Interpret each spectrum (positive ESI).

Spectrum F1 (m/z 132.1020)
132.1019 100 C6H14NO2+ (precursor)
90.0550 16 C3H8NO2+ (loss of C3H6)
58.0656 10 C3H8N+ (loss of C3H6O2)
59.0734 9
60.0812 2 C3H10N+ (loss of C3H4O2)
73.0844 2
72.0810 1 C4H10N+ (loss of C2H4O2)
73.0287 1 C3H5O2+ (loss of C3H9N)
117.9905 1
60.0561 1
Call: Composition C6H14NO2+; not identified further. (p = 1.00). tR 16 s.

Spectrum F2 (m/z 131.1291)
72.0811 100 C4H10N+ (*CCCCN)
60.0561 34
114.1026 27 C5H12N3+ (loss of NH3)
131.1291 12 C5H15N4+ (precursor)
97.0761 6
Call: [M+H]+ of C5H14N4: Agmatine, N=C(N)NCCCCN. Likely class: Organonitrogen compounds. (p = 0.95). tR 17 s.
Structure candidates for C5H14N4 [M+H]+, most likely first: Agmatine, N=C(N)NCCCCN: 95% | something else: 5%

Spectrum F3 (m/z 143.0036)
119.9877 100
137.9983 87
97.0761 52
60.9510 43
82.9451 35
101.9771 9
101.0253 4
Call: No annotation. tR 18 s.

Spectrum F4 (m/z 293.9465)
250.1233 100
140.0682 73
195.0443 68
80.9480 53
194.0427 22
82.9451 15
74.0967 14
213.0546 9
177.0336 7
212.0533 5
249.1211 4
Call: Not annotated. tR 18 s.

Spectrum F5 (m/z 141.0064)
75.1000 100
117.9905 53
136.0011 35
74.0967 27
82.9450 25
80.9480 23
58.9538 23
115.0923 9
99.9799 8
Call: Not annotated. tR 19 s.

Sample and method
Source given for the study: environmental samples
Mass spectrometer: Q Exactive
Method: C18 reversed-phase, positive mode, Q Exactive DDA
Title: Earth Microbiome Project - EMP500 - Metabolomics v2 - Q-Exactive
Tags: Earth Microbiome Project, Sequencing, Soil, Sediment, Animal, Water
